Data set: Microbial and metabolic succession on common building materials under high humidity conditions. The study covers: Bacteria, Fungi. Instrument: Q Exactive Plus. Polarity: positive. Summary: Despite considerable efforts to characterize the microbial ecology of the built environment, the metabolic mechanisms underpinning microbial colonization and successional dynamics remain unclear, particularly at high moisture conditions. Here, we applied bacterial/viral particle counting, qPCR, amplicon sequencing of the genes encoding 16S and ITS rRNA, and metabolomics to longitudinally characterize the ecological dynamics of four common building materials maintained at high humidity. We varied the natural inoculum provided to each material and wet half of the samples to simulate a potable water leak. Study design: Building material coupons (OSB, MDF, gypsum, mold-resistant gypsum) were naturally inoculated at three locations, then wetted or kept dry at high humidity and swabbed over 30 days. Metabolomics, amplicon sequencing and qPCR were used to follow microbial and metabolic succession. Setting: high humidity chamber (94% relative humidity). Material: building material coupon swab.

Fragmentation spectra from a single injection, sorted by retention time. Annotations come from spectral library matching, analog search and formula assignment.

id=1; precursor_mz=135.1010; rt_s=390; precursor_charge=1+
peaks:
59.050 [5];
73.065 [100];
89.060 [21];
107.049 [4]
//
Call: Composition C6H15O3+; not identified further. Likely class: Organooxygen compounds.
Annotated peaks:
89.060 C4H9O2+ loss of C2H6O
73.065 C4H9O+ loss of C2H6O2
59.050 C3H7O+ loss of C3H8O2

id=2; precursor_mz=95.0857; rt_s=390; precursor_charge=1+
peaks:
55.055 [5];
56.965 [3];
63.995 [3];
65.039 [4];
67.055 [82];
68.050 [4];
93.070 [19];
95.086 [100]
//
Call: Composition C7H11+; not identified further.
Annotated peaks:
95.086 precursor
67.055 C5H7+ loss of C2H4
65.039 C5H5+ loss of C2H6
55.055 C4H7+ loss of C3H4

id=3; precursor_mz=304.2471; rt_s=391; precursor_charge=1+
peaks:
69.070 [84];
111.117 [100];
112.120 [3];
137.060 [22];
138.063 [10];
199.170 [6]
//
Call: Composition C16H34NO4+; not identified further.
Annotated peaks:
199.170 C12H23O2+ loss of C4H11NO2
137.060 C8H9O2+ loss of C8H25NO2
111.117 C8H15+ loss of C8H19NO4
69.070 C5H9+

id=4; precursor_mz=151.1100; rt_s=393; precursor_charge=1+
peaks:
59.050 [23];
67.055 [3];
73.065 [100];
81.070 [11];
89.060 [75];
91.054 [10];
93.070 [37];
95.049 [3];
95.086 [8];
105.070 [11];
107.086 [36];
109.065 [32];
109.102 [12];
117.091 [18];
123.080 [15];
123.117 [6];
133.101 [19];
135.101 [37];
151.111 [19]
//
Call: Composition C10H15O+; not identified further.
Annotated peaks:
151.111 precursor
133.101 C10H13+ loss of H2O
123.117 C9H15+ loss of CO
123.080 C8H11O+ loss of C2H4
109.102 C8H13+ loss of C2H2O
109.065 C7H9O+ loss of C3H6
107.086 C8H11+ loss of C2H4O
105.070 C8H9+ loss of C2H6O
95.086 C7H11+ loss of C3H4O
93.070 C7H9+ loss of C3H6O
91.054 C7H7+ loss of C3H8O
81.070 C6H9+ loss of C4H6O
73.065 C4H9O+ loss of C6H6
59.050 C3H7O+ loss of C7H8

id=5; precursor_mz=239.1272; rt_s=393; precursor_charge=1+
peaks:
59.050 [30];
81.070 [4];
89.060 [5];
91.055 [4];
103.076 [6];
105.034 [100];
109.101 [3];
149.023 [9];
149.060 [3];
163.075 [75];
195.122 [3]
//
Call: Ion C13H19O4+, likely [M+H]+ of C13H18O4; structure open.
Structure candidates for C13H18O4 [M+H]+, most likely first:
2-[2-(2-methoxyethoxy)ethoxy]-1-phenylethanone, COCCOCCOCC(=O)c1ccccc1 0.14
1-(2-hydroxypropoxy)propan-2-yl benzoate, CC(O)COCC(C)OC(=O)c1ccccc1 0.09
other 0.77
Annotated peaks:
163.075 C10H11O2+ loss of C3H8O2
105.034 C7H5O+ loss of C6H14O3
103.076 C5H11O2+ loss of C8H8O2
89.060 C4H9O2+ loss of C9H10O2
59.050 C3H7O+ loss of C10H12O3

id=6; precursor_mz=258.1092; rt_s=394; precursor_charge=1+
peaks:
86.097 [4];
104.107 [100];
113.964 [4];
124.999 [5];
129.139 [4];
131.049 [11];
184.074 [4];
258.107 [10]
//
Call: Composition C8H21NO6P+; not identified further. Likely class: Glycerophospholipids.
Annotated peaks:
258.107 precursor
184.074 C5H15NO4P+ loss of C3H6O2
124.999 C2H6O4P+ loss of C6H15NO2
104.107 C5H14NO+ loss of C3H7O5P

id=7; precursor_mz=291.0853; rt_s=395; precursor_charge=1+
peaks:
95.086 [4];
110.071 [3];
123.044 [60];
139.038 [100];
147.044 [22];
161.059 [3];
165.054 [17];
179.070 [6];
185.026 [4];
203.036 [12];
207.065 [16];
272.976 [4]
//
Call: C15H14O6, seen as [M+H]+. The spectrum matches epicatechin, Oc1cc(O)c2c(c1)OC(c1ccc(O)c(O)c1)C(O)C2 (MSI level 2). The isomer 3`,4,4`,5,7-Pentahydroxyflavan (Oc1cc(O)c2c(c1)OC(c1ccc(O)c(O)c1)CC2O) fits about as well.
Annotated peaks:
207.065 C11H11O4+ loss of C4H4O2
179.070 C10H11O3+ loss of C5H4O3
165.054 C9H9O3+ loss of C6H6O3
161.059 C10H9O2+ loss of C5H6O4
147.044 C9H7O2+ loss of C6H8O4
139.038 C7H7O3+ loss of C8H8O3
123.044 C7H7O2+ loss of C8H8O4

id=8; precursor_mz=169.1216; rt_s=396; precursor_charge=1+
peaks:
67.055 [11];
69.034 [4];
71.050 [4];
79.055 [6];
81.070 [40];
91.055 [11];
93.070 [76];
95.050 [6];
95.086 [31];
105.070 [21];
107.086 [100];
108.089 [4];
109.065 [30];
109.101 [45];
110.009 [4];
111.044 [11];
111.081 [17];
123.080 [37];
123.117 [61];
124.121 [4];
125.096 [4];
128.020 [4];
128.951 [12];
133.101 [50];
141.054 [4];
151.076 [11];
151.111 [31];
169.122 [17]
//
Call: Ion C10H17O2+, likely [M+H]+ of C10H16O2; structure open.
Annotated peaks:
169.122 precursor
151.111 C10H15O+ loss of H2O
133.101 C10H13+ loss of 2 H2O
125.096 C8H13O+ loss of C2H4O
123.117 C9H15+ loss of CH2O2
123.080 C8H11O+ loss of C2H6O
111.081 C7H11O+ loss of C3H6O
111.044 C6H7O2+ loss of C4H10
109.101 C8H13+ loss of C2H4O2
109.065 C7H9O+ loss of C3H8O
107.086 C8H11+ loss of C2H6O2
105.070 C8H9+ loss of C2H8O2
95.086 C7H11+ loss of C3H6O2
95.050 C6H7O+ loss of C4H10O
93.070 C7H9+ loss of C3H8O2
91.055 C7H7+ loss of C3H10O2
81.070 C6H9+ loss of C4H8O2
79.055 C6H7+ loss of C4H10O2
69.034 C4H5O+ loss of C6H12O
67.055 C5H7+ loss of C5H10O2

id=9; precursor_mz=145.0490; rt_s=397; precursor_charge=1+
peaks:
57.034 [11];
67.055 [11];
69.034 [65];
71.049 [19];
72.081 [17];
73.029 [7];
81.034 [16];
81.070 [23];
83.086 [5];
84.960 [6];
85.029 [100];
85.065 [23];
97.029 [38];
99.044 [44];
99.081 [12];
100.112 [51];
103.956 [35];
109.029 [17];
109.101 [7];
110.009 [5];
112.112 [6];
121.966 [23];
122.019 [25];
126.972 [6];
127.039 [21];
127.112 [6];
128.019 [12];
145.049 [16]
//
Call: Composition C6H9O4+; not identified further.
Annotated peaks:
145.049 precursor
127.039 C6H7O3+ loss of H2O
109.029 C6H5O2+ loss of 2 H2O
99.044 C5H7O2+ loss of CH2O2
97.029 C5H5O2+ loss of CH4O2
85.029 C4H5O2+ loss of C2H4O2
81.034 C5H5O+ loss of CH2O2 + H2O
73.029 C3H5O2+ loss of C3H4O2
71.049 C4H7O+ loss of C2H2O3
69.034 C4H5O+ loss of C2H4O3
67.055 C5H7+ loss of CH2O4
57.034 C3H5O+ loss of C3H4O3

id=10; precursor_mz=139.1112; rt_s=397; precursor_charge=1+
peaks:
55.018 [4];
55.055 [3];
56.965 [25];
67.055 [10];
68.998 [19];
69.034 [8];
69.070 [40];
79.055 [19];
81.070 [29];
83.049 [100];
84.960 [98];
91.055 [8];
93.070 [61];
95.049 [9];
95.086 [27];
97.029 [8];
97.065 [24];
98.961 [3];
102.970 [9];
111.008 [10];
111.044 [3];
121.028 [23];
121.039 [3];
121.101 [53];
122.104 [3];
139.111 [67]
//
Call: Composition C9H15O+; not identified further.
Structure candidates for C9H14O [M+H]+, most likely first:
Trans,cis-2,6-Nonadienal, CCC=CCCC=CC=O 0.14
7-methyloct-6-en-1-yn-3-ol, C#CC(O)CCC=C(C)C 0.05
CC(C)C1C=CC(=O)CC1 0.05
other 0.76
Annotated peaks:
139.111 precursor
121.101 C9H13+ loss of H2O
97.065 C6H9O+ loss of C3H6
95.086 C7H11+ loss of C2H4O
95.049 C6H7O+ loss of C3H8
93.070 C7H9+ loss of C2H6O
91.055 C7H7+ loss of C2H8O
83.049 C5H7O+ loss of C4H8
81.070 C6H9+ loss of C3H6O
79.055 C6H7+ loss of C3H8O
69.070 C5H9+ loss of C4H6O
69.034 C4H5O+ loss of C5H10
67.055 C5H7+ loss of C4H8O

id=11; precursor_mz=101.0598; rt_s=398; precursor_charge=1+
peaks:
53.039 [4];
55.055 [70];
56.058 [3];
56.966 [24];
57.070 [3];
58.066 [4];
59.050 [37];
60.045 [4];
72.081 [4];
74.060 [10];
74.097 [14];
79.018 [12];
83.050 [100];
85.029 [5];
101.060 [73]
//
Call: Ion C5H9O2+, likely [M+H]+ of C5H8O2; structure open.
Structure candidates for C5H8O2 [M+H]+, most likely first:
Acetylacetone, CC(=O)CC(C)=O 0.19
4-Oxopentanal, CC(=O)CCC=O 0.10
Glutaraldehyde, O=CCCCC=O 0.09
other 0.62
Annotated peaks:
101.060 precursor
85.029 C4H5O2+ loss of CH4
83.050 C5H7O+ loss of H2O
59.050 C3H7O+ loss of C2H2O
55.055 C4H7+ loss of CH2O2

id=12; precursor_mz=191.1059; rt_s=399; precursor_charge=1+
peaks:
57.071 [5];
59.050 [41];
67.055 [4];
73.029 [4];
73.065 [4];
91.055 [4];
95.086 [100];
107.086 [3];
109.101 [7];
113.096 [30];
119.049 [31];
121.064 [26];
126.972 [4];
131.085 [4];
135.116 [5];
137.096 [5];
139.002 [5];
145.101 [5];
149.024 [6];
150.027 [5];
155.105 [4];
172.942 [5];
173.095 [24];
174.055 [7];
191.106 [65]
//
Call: Composition C12H15O2+; not identified further.
Annotated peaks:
191.106 precursor
173.095 C12H13O+ loss of H2O
145.101 C11H13+ loss of CH2O2
137.096 C9H13O+ loss of C3H2O
135.116 C10H15+ loss of C2O2
121.064 C8H9O+ loss of C4H6O
119.049 C8H7O+ loss of C4H8O
109.101 C8H13+ loss of C4H2O2
95.086 C7H11+ loss of C5H4O2
73.065 C4H9O+ loss of C8H6O
73.029 C3H5O2+ loss of C9H10
67.055 C5H7+ loss of C7H8O2
59.050 C3H7O+ loss of C9H8O
57.071 C4H9+ loss of C8H6O2

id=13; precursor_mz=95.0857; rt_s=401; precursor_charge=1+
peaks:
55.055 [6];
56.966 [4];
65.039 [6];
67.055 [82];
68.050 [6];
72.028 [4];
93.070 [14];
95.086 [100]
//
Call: Composition C7H11+; not identified further.
Annotated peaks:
95.086 precursor
67.055 C5H7+ loss of C2H4
65.039 C5H5+ loss of C2H6
55.055 C4H7+ loss of C3H4

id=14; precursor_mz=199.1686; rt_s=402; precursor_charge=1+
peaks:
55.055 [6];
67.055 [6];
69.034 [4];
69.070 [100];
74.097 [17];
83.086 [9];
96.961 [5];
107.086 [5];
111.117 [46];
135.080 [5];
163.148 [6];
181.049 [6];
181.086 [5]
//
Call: Composition C12H23O2+; not identified further.
Annotated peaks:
163.148 C12H19+ loss of 2 H2O
111.117 C8H15+ loss of C4H8O2
107.086 C8H11+ loss of C4H12O2
83.086 C6H11+ loss of C6H12O2
69.070 C5H9+ loss of C7H14O2
69.034 C4H5O+ loss of C8H18O
67.055 C5H7+ loss of C7H16O2
55.055 C4H7+ loss of C8H16O2

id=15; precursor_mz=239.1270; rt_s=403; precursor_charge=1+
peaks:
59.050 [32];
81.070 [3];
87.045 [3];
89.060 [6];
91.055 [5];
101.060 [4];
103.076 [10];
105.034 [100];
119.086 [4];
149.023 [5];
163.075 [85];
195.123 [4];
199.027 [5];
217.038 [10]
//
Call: Ion C13H19O4+, likely [M+H]+ of C13H18O4; structure open.
Structure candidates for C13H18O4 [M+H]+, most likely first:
2-[2-(2-methoxyethoxy)ethoxy]-1-phenylethanone, COCCOCCOCC(=O)c1ccccc1 0.14
1-(2-hydroxypropoxy)propan-2-yl benzoate, CC(O)COCC(C)OC(=O)c1ccccc1 0.09
other 0.77
Annotated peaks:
163.075 C10H11O2+ loss of C3H8O2
119.086 C9H11+ loss of C4H8O4
105.034 C7H5O+ loss of C6H14O3
103.076 C5H11O2+ loss of C8H8O2
91.055 C7H7+ loss of C6H12O4
89.060 C4H9O2+ loss of C9H10O2
59.050 C3H7O+ loss of C10H12O3

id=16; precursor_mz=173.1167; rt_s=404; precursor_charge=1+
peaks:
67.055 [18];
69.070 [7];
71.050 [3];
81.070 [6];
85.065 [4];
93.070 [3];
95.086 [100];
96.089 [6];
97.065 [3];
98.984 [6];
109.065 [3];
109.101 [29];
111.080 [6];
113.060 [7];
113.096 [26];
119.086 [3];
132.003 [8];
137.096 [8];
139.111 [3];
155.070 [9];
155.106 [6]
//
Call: Ion C9H17O3+, likely [M+H]+ of C9H16O3; structure open.
Annotated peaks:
155.106 C9H15O2+ loss of H2O
137.096 C9H13O+ loss of 2 H2O
113.096 C7H13O+ loss of C2H4O2
113.060 C6H9O2+ loss of C3H8O
111.080 C7H11O+ loss of C2H6O2
109.101 C8H13+ loss of CH2O2 + H2O
95.086 C7H11+ loss of C2H6O3
81.070 C6H9+ loss of C3H8O3
69.070 C5H9+ loss of C4H8O3
67.055 C5H7+ loss of C4H10O3

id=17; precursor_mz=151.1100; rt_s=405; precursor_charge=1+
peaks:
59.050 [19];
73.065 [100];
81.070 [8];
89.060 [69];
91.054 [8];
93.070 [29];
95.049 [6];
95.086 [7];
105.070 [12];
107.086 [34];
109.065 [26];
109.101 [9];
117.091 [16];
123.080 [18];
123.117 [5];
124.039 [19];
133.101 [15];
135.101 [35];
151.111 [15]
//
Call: Composition C10H15O+; not identified further.
Annotated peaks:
151.111 precursor
133.101 C10H13+ loss of H2O
123.117 C9H15+ loss of CO
123.080 C8H11O+ loss of C2H4
109.101 C8H13+ loss of C2H2O
109.065 C7H9O+ loss of C3H6
107.086 C8H11+ loss of C2H4O
105.070 C8H9+ loss of C2H6O
95.086 C7H11+ loss of C3H4O
95.049 C6H7O+ loss of C4H8
93.070 C7H9+ loss of C3H6O
91.054 C7H7+ loss of C3H8O
81.070 C6H9+ loss of C4H6O
73.065 C4H9O+ loss of C6H6
59.050 C3H7O+ loss of C7H8

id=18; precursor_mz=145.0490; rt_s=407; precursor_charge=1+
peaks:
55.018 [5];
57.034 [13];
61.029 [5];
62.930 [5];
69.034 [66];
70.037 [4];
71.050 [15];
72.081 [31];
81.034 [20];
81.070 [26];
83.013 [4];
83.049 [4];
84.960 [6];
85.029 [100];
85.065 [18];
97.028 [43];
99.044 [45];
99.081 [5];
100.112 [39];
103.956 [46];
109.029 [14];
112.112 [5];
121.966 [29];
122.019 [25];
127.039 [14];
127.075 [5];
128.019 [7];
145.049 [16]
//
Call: Composition C6H9O4+; not identified further.
Annotated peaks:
145.049 precursor
127.039 C6H7O3+ loss of H2O
109.029 C6H5O2+ loss of 2 H2O
99.044 C5H7O2+ loss of CH2O2
97.028 C5H5O2+ loss of CH4O2
85.029 C4H5O2+ loss of C2H4O2
83.049 C5H7O+ loss of CH2O3
83.013 C4H3O2+ loss of C2H6O2
81.034 C5H5O+ loss of CH2O2 + H2O
71.050 C4H7O+ loss of C2H2O3
69.034 C4H5O+ loss of C2H4O3
61.029 C2H5O2+ loss of C4H4O2
57.034 C3H5O+ loss of C3H4O3
55.018 C3H3O+ loss of C3H6O3

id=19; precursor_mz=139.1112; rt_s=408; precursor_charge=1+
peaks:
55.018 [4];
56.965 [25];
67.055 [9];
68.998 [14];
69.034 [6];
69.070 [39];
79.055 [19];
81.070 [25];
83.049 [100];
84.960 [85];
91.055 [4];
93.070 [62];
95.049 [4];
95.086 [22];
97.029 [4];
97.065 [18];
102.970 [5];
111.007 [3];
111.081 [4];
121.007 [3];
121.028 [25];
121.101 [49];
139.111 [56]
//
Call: Composition C9H15O+; not identified further.
Structure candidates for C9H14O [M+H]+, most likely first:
Trans,cis-2,6-Nonadienal, CCC=CCCC=CC=O 0.14
7-methyloct-6-en-1-yn-3-ol, C#CC(O)CCC=C(C)C 0.05
CC(C)C1C=CC(=O)CC1 0.05
other 0.76
Annotated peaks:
139.111 precursor
121.101 C9H13+ loss of H2O
97.065 C6H9O+ loss of C3H6
95.086 C7H11+ loss of C2H4O
95.049 C6H7O+ loss of C3H8
93.070 C7H9+ loss of C2H6O
83.049 C5H7O+ loss of C4H8
81.070 C6H9+ loss of C3H6O
79.055 C6H7+ loss of C3H8O
69.070 C5H9+ loss of C4H6O
69.034 C4H5O+ loss of C5H10
67.055 C5H7+ loss of C4H8O
55.018 C3H3O+ loss of C6H12

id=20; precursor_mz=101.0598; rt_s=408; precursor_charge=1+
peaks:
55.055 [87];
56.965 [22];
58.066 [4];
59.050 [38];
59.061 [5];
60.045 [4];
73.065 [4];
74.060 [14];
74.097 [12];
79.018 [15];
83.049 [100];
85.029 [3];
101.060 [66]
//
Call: Ion C5H9O2+, likely [M+H]+ of C5H8O2; structure open.
Structure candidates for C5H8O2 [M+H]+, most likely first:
Acetylacetone, CC(=O)CC(C)=O 0.35
4-Oxopentanal, CC(=O)CCC=O 0.10
Glutaraldehyde, O=CCCCC=O 0.09
other 0.46
Annotated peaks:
101.060 precursor
83.049 C5H7O+ loss of H2O
73.065 C4H9O+ loss of CO
59.050 C3H7O+ loss of C2H2O
55.055 C4H7+ loss of CH2O2
